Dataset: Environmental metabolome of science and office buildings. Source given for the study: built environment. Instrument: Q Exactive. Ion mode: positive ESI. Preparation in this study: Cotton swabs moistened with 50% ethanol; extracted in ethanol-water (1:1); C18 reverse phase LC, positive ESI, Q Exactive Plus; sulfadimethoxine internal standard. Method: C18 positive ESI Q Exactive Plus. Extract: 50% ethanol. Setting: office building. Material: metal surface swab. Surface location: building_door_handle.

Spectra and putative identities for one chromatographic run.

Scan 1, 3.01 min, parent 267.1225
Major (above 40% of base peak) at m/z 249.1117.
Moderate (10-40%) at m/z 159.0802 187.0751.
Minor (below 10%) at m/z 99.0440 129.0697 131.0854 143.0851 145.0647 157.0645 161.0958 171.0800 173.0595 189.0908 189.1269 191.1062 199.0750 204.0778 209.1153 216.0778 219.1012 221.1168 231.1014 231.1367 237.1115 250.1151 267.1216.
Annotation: Likely formula C14H18O5 ([M+H]+, ion C14H19O5+).
Peak assignments: 131.0854 = C10H11+ | 159.0802 = C11H11O+ | 187.0751 = C12H11O2+ | 189.0908 = C12H13O2+ | 219.1012 = C13H15O3+ | 231.1014 = C14H15O3+ | 249.1117 = C14H17O4+ | 267.1216 = C14H19O5+ precursor

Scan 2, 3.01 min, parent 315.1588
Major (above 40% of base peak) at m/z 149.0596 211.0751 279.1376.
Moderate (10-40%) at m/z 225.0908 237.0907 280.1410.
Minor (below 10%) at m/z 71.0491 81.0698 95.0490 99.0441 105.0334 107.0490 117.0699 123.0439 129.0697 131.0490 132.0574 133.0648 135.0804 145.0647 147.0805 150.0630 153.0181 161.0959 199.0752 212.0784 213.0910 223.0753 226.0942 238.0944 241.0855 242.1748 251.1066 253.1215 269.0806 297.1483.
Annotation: Composition C19H23O4+; not identified further.
Peak assignments: 105.0334 = C7H5O+ | 107.0490 = C7H7O+ | 131.0490 = C9H7O+ | 149.0596 = C9H9O2+ | 161.0959 = C11H13O+ | 199.0752 = C13H11O2+ | 211.0751 = C14H11O2+ | 225.0908 = C15H13O2+ | 237.0907 = C16H13O2+ | 241.0855 = C15H13O3+ | 279.1376 = C19H19O2+ | 297.1483 = C19H21O3+

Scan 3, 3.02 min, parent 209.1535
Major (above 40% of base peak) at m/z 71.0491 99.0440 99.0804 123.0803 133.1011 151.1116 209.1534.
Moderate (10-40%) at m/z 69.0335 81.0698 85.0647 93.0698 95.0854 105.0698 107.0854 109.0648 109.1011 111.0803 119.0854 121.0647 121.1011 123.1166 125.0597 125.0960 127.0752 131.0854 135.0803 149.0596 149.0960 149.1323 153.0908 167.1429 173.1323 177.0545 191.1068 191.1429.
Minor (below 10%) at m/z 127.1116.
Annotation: Composition C13H21O2+; not identified further.
Peak assignments: 69.0335 = C4H5O+ | 71.0491 = C4H7O+ | 81.0698 = C6H9+ | 85.0647 = C5H9O+ | 93.0698 = C7H9+ | 95.0854 = C7H11+ | 99.0440 = C5H7O2+ | 99.0804 = C6H11O+ | 105.0698 = C8H9+ | 107.0854 = C8H11+ | 109.0648 = C7H9O+ | 109.1011 = C8H13+ | 111.0803 = C7H11O+ | 119.0854 = C9H11+ | 121.0647 = C8H9O+ | 121.1011 = C9H13+ | 123.0803 = C8H11O+ | 123.1166 = C9H15+ | 125.0597 = C7H9O2+ | 125.0960 = C8H13O+ | 127.0752 = C7H11O2+ | 127.1116 = C8H15O+ | 131.0854 = C10H11+ | 133.1011 = C10H13+ | 135.0803 = C9H11O+ | 149.0960 = C10H13O+ | 149.1323 = C11H17+ | 151.1116 = C10H15O+ | 153.0908 = C9H13O2+ | 167.1429 = C11H19O+ | 173.1323 = C13H17+ | 191.1429 = C13H19O+ | 209.1534 = C13H21O2+ precursor

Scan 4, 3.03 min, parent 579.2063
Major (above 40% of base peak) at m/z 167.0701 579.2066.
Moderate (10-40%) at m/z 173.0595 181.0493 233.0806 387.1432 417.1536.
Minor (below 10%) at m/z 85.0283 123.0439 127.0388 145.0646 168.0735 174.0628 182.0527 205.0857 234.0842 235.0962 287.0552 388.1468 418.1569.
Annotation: Composition C28H35O13+; not identified further.
Peak assignments: 167.0701 = C9H11O3+ | 173.0595 = C11H9O2+ | 181.0493 = C9H9O4+ | 205.0857 = C12H13O3+ | 233.0806 = C13H13O4+ | 235.0962 = C13H15O4+ | 387.1432 = C21H23O7+ | 417.1536 = C22H25O8+ | 579.2066 = C28H35O13+ precursor
Structure candidates for C28H36O14 [M+H-H2O]+, most likely first: 0.15 COc1cc(C2OCC3(OC4OC(CO)C(O)C(O)C4O)C(c4cc(OC)c(O)c(OC)c4)OCC23)cc(OC)c1O | 0.85 none of these

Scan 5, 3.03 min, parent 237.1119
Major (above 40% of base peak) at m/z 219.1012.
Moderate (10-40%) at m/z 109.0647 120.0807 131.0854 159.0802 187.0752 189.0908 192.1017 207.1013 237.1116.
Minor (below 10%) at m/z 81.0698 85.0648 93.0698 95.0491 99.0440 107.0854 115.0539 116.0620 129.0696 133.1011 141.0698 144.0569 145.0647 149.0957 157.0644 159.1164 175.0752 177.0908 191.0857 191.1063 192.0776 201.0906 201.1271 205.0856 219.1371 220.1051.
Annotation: Ion C13H17O4+; neutral C13H16O4, RDBE 6; structure open.
Peak assignments: 81.0698 = C6H9+ | 93.0698 = C7H9+ | 95.0491 = C6H7O+ | 99.0440 = C5H7O2+ | 109.0647 = C7H9O+ | 115.0539 = C9H7+ | 129.0696 = C10H9+ | 131.0854 = C10H11+ | 145.0647 = C10H9O+ | 157.0644 = C11H9O+ | 159.0802 = C11H11O+ | 159.1164 = C12H15+ | 175.0752 = C11H11O2+ | 177.0908 = C11H13O2+ | 187.0752 = C12H11O2+ | 189.0908 = C12H13O2+ | 191.1063 = C12H15O2+ | 201.0906 = C13H13O2+ | 205.0856 = C12H13O3+ | 207.1013 = C12H15O3+ | 219.1012 = C13H15O3+ | 237.1116 = C13H17O4+ precursor

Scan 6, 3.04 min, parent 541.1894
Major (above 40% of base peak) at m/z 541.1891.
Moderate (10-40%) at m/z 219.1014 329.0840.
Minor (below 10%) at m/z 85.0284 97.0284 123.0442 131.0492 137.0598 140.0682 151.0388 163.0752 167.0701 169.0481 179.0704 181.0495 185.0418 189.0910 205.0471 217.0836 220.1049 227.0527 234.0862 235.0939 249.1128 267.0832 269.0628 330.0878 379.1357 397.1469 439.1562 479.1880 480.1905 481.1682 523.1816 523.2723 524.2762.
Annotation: Likely formula C23H34O13 ([M+Na]+, ion C23H34NaO13+). Class: Saccharolipids.
Peak assignments: 85.0284 = C4H5O2+ | 97.0284 = C5H5O2+ | 123.0442 = C7H7O2+ | 131.0492 = C9H7O+ | 137.0598 = C8H9O2+ | 151.0388 = C8H7O3+ | 167.0701 = C9H11O3+ | 179.0704 = C10H11O3+ | 181.0495 = C9H9O4+ | 185.0418 = C6H10NaO5+ | 189.0910 = C12H13O2+ | 205.0471 = C9H10NaO4+ | 217.0836 = C11H14NaO3+ | 219.1014 = C13H15O3+ | 227.0527 = C8H12NaO6+ | 234.0862 = C11H15NaO4+• | 235.0939 = C11H16NaO4+ | 249.1128 = C14H17O4+ | 267.0832 = C11H16NaO6+ | 269.0628 = C10H14NaO7+ | 329.0840 = C12H18NaO9+ | 379.1357 = C17H24NaO8+ | 397.1469 = C17H26NaO9+ | 439.1562 = C19H28NaO10+ | 479.1880 = C22H32NaO10+ | 481.1682 = C21H30NaO11+ | 541.1891 = C23H34NaO13+ precursor

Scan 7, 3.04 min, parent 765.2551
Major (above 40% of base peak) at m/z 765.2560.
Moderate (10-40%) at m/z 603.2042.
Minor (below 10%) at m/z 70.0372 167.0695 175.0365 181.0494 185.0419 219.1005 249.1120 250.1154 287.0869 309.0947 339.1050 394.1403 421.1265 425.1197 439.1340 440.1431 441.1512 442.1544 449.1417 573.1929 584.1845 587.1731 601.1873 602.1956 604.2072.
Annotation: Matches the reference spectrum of Eleutheroside E. Formula C34H46O18, ion [M+Na]+, structure COc1cc(C2OCC3C(c4cc(OC)c(OC5OC(CO)C(O)C(O)C5O)c(OC)c4)OCC23)cc(OC)c1OC1OC(CO)C(O)C(O)C1O. Regioisomers cannot be ruled out by MS2.
Peak assignments: 167.0695 = C9H11O3+ | 181.0494 = C9H9O4+ | 185.0419 = C6H10NaO5+ | 309.0947 = C13H18NaO7+ | 339.1050 = C14H20NaO8+ | 421.1265 = C22H22NaO7+ | 425.1197 = C21H22NaO8+ | 441.1512 = C22H26NaO8+ | 449.1417 = C20H26NaO10+ | 573.1929 = C27H34NaO12+ | 587.1731 = C27H32NaO13+ | 601.1873 = C28H34NaO13+ | 603.2042 = C28H36NaO13+ | 765.2560 = C34H46NaO18+ precursor

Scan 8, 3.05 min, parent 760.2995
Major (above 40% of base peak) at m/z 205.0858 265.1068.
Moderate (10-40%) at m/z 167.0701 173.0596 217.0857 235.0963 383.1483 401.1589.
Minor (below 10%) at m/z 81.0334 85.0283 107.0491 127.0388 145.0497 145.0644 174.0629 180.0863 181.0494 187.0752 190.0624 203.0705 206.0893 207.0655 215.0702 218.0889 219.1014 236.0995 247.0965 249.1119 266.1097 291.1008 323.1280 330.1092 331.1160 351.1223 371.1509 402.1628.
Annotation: [M+NH4]+ of Eleutheroside E (C34H46O18); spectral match. COc1cc(C2OCC3C(c4cc(OC)c(OC5OC(CO)C(O)C(O)C5O)c(OC)c4)OCC23)cc(OC)c1OC1OC(CO)C(O)C(O)C1O Stereochemistry is not determined. Compound class: Lignan glycosides.
Peak assignments: 81.0334 = C5H5O+ | 85.0283 = C4H5O2+ | 107.0491 = C7H7O+ | 145.0644 = C10H9O+ | 167.0701 = C9H11O3+ | 173.0596 = C11H9O2+ | 180.0863 = C6H14NO5+ | 187.0752 = C12H11O2+ | 203.0705 = C12H11O3+ | 205.0858 = C12H13O3+ | 217.0857 = C13H13O3+ | 219.1014 = C13H15O3+ | 235.0963 = C13H15O4+ | 247.0965 = C14H15O4+ | 265.1068 = C14H17O5+ | 291.1008 = C19H15O3+ | 323.1280 = C20H19O4+ | 351.1223 = C21H19O5+ | 383.1483 = C22H23O6+ | 401.1589 = C22H25O7+

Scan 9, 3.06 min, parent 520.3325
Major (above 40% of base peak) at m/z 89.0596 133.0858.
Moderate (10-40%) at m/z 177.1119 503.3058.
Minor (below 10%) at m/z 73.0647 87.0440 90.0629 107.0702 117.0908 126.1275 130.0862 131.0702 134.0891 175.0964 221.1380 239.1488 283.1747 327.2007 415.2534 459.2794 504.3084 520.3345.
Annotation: Neutral formula C22H46O12 ([M+NH4]+); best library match undecaethylene glycol, SMILES C(COCCOCCOCCOCCOCCOCCOCCOCCO)OCCOCCO.
Peak assignments: 73.0647 = C4H9O+ | 87.0440 = C4H7O2+ | 89.0596 = C4H9O2+ (*CCOCCO) | 131.0702 = C6H11O3+ | 133.0858 = C6H13O3+ (*CCOCCOCCO) | 175.0964 = C8H15O4+ | 177.1119 = C8H17O4+ (*CCOCCOCCOCCO) | 221.1380 = C10H21O5+ (*CCOCCOCCOCCOCCO) | 503.3058 = C22H47O12+ | 520.3345 = C22H50NO12+ precursor

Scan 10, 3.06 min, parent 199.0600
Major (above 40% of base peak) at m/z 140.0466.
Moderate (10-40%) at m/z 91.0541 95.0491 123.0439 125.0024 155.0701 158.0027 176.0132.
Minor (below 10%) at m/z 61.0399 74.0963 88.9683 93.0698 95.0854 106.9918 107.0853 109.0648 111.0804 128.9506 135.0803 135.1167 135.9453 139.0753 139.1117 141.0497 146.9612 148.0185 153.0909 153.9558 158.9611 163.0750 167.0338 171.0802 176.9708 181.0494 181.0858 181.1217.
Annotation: Likely formula C9H10O5 ([M+H]+, ion C9H11O5+).
Peak assignments: 91.0541 = C7H7+ | 95.0491 = C6H7O+ | 123.0439 = C7H7O2+ | 140.0466 = C7H8O3+• | 155.0701 = C8H11O3+ | 181.0494 = C9H9O4+
Structure candidates for C9H10O5 [M+H]+, most likely first: 0.30 Syringic acid, COc1cc(C(=O)O)cc(OC)c1O | 0.24 3-Hydroxy-4,5-dimethoxybenzoic acid, COc1cc(C(=O)O)cc(O)c1OC | 0.46 none of these

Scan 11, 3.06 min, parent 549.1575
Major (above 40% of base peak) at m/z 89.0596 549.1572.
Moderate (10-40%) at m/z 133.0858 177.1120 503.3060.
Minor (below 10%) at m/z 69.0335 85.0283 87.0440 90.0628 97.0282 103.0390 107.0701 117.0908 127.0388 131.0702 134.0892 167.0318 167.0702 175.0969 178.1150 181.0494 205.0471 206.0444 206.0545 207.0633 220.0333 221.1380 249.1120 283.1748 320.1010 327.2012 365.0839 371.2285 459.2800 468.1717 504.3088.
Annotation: Likely formula C24H30O13 ([M+Na]+, ion C24H30NaO13+).
Peak assignments: 85.0283 = C4H5O2+ | 87.0440 = C4H7O2+ | 89.0596 = C4H9O2+ | 131.0702 = C6H11O3+ | 133.0858 = C6H13O3+ | 177.1120 = C8H17O4+ | 181.0494 = C9H9O4+ | 206.0545 = C9H11NaO4+• | 207.0633 = C9H12NaO4+ | 221.1380 = C10H21O5+ | 249.1120 = C14H17O4+ | 365.0839 = C15H18NaO9+ | 549.1572 = C24H30NaO13+ precursor
Structure candidates for C24H30O13 [M+Na]+, most likely first: 0.17 COc1cc(C(=O)OCC2OC(Oc3c(OC)cc(CO)cc3OC)C(O)C(O)C2O)cc(OC)c1O (in silico) | 0.05 COc1cc(C(=O)OCC2OC(Oc3cc(OC)c(OC)c(OC)c3)C(O)C(O)C2O)cc(OC)c1O | 0.78 none of these

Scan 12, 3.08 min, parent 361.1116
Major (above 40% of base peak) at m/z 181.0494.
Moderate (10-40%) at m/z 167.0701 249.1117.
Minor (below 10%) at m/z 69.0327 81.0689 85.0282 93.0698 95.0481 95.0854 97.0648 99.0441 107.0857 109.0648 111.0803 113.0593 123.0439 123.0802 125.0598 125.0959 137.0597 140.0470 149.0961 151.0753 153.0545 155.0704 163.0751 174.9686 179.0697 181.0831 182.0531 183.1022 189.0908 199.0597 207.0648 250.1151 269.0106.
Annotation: Likely formula C15H20O10 ([M+H]+, ion C15H21O10+).
Peak assignments: 95.0481 = C6H7O+ | 99.0441 = C5H7O2+ | 109.0648 = C7H9O+ | 123.0439 = C7H7O2+ | 123.0802 = C8H11O+ | 137.0597 = C8H9O2+ | 151.0753 = C9H11O2+ | 155.0704 = C8H11O3+ | 163.0751 = C10H11O2+ | 167.0701 = C9H11O3+ | 181.0494 = C9H9O4+ | 207.0648 = C11H11O4+ | 249.1117 = C14H17O4+
Structure candidates for C15H20O10 [M+H]+, most likely first: 0.35 COc1cc(C(=O)OCC2OC(O)C(O)C(O)C2O)cc(OC)c1O | 0.65 none of these

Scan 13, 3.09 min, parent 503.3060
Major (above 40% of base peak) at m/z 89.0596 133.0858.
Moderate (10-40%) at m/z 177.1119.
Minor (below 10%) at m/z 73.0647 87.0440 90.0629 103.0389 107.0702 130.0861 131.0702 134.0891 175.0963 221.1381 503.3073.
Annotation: [M+H]+, C22H46O12, OCCOCCOCCOCCOCCOCCOCCOCCOCCOCCOCCO, undecaethylene glycol [level 2]. Class: Organic oxygen compounds > Organooxygen compounds. May be an in-source fragment of 9.
Peak assignments: 87.0440 = C4H7O2+ | 89.0596 = C4H9O2+ (*CCOCCO) | 107.0702 = C4H11O3+ (*OCCOCCO) | 131.0702 = C6H11O3+ | 133.0858 = C6H13O3+ (*CCOCCOCCO) | 175.0963 = C8H15O4+ | 177.1119 = C8H17O4+ (*CCOCCOCCOCCO) | 221.1381 = C10H21O5+ (*CCOCCOCCOCCOCCO) | 503.3073 = C22H47O12+ precursor

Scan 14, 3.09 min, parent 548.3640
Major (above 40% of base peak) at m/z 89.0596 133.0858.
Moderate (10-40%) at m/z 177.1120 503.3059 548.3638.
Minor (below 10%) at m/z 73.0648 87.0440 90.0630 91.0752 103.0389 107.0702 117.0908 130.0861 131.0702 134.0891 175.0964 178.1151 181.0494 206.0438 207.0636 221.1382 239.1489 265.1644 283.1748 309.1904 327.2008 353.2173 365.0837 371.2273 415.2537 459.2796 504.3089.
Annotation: Likely formula C24H50O12 ([M+NH4]+, ion C24H54NO12+).
Peak assignments: 87.0440 = C4H7O2+ | 89.0596 = C4H9O2+ | 131.0702 = C6H11O3+ | 133.0858 = C6H13O3+ | 177.1120 = C8H17O4+ | 181.0494 = C9H9O4+ | 206.0438 = C10H8NO4+ | 221.1382 = C10H21O5+ | 503.3059 = C22H47O12+ | 548.3638 = C24H54NO12+ precursor
Structure candidates for C24H50O12 [M+NH4]+, most likely first: 0.13 CCOCCOCCOCCOCCOCCOCCOCCOCCOCCOCCOCCO (in silico) | 0.87 none of these

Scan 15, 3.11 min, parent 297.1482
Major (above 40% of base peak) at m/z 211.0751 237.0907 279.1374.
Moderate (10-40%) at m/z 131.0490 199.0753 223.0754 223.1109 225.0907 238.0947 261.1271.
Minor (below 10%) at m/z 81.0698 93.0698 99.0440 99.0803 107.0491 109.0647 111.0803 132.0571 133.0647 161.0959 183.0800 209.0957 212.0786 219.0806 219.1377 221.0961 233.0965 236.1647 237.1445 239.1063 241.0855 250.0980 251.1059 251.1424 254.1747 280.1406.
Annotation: Composition C19H21O3+; not identified further.
Peak assignments: 81.0698 = C6H9+ | 99.0803 = C6H11O+ | 107.0491 = C7H7O+ | 109.0647 = C7H9O+ | 111.0803 = C7H11O+ | 131.0490 = C9H7O+ | 133.0647 = C9H9O+ | 161.0959 = C11H13O+ | 199.0753 = C13H11O2+ | 211.0751 = C14H11O2+ | 219.0806 = C16H11O+ | 221.0961 = C16H13O+ | 223.0754 = C15H11O2+ | 223.1109 = C16H15O+ | 225.0907 = C15H13O2+ | 233.0965 = C17H13O+ | 237.0907 = C16H13O2+ | 241.0855 = C15H13O3+ | 251.1059 = C17H15O2+ | 251.1424 = C18H19O+ | 261.1271 = C19H17O+ | 279.1374 = C19H19O2+

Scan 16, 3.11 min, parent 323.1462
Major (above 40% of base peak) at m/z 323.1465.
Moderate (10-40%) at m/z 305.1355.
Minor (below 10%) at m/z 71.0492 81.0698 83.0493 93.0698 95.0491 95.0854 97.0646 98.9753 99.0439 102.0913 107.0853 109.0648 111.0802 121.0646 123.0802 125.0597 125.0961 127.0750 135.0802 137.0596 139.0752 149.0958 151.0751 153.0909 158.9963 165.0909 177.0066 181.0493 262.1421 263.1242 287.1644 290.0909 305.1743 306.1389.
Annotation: Likely formula C15H24O6 ([M+Na]+, ion C15H24NaO6+).
Peak assignments: 71.0492 = C4H7O+ | 81.0698 = C6H9+ | 83.0493 = C5H7O+ | 93.0698 = C7H9+ | 95.0491 = C6H7O+ | 95.0854 = C7H11+ | 97.0646 = C6H9O+ | 99.0439 = C5H7O2+ | 107.0853 = C8H11+ | 109.0648 = C7H9O+ | 111.0802 = C7H11O+ | 121.0646 = C8H9O+ | 123.0802 = C8H11O+ | 125.0597 = C7H9O2+ | 125.0961 = C8H13O+ | 127.0750 = C7H11O2+ | 135.0802 = C9H11O+ | 137.0596 = C8H9O2+ | 139.0752 = C8H11O2+ | 149.0958 = C10H13O+ | 151.0751 = C9H11O2+ | 153.0909 = C9H13O2+ | 165.0909 = C10H13O2+ | 181.0493 = C9H9O4+ | 305.1355 = C15H22NaO5+ | 323.1465 = C15H24NaO6+ precursor

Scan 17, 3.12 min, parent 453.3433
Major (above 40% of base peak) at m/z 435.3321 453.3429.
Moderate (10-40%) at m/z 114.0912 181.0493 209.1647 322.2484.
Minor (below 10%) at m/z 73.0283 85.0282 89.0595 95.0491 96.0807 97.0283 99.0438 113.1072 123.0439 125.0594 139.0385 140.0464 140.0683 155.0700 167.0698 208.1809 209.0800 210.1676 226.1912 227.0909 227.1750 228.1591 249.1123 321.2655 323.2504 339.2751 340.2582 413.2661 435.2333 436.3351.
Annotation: Composition C24H45N4O4+; not identified further. Class: Lactams.
Peak assignments: 96.0807 = C6H10N+ | 99.0438 = C5H7O2+ | 113.1072 = C6H13N2+ | 114.0912 = C6H12NO+ | 123.0439 = C7H7O2+ | 155.0700 = C8H11O3+ | 181.0493 = C9H9O4+ | 208.1809 = C12H22N3+ | 209.0800 = C11H13O4+ | 209.1647 = C12H21N2O+ | 226.1912 = C12H24N3O+ | 227.1750 = C12H23N2O2+ | 228.1591 = C12H22NO3+ | 322.2484 = C18H32N3O2+ | 339.2751 = C18H35N4O2+ | 340.2582 = C18H34N3O3+ | 435.3321 = C24H43N4O3+ | 453.3429 = C24H45N4O4+ precursor

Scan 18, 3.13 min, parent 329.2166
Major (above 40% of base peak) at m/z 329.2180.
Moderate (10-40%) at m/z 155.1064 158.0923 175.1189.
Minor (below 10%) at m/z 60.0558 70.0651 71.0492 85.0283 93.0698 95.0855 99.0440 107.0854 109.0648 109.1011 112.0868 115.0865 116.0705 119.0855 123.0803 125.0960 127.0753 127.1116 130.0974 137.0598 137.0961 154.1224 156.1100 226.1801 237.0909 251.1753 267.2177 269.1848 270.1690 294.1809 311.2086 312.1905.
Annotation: Likely formula C15H28N4O4 ([M+H]+, ion C15H29N4O4+). Class: Carboxylic acids and derivatives.
Peak assignments: 70.0651 = C4H8N+ | 71.0492 = C4H7O+ | 85.0283 = C4H5O2+ | 93.0698 = C7H9+ | 95.0855 = C7H11+ | 99.0440 = C5H7O2+ | 107.0854 = C8H11+ | 109.0648 = C7H9O+ | 109.1011 = C8H13+ | 112.0868 = C5H10N3+ | 115.0865 = C5H11N2O+ | 116.0705 = C5H10NO2+ | 119.0855 = C9H11+ | 123.0803 = C8H11O+ | 125.0960 = C8H13O+ | 127.0753 = C7H11O2+ | 127.1116 = C8H15O+ | 130.0974 = C5H12N3O+ | 137.0598 = C8H9O2+ | 137.0961 = C9H13O+ | 154.1224 = C9H16NO+ | 155.1064 = C9H15O2+ | 158.0923 = C6H12N3O2+ | 175.1189 = C6H15N4O2+ | 226.1801 = C13H24NO2+ | 251.1753 = C14H23N2O2+ | 267.2177 = C14H27N4O+ | 269.1848 = C14H25N2O3+ | 270.1690 = C14H24NO4+ | 294.1809 = C15H24N3O3+ | 311.2086 = C15H27N4O3+ | 312.1905 = C15H26N3O4+ | 329.2180 = C15H29N4O4+ precursor
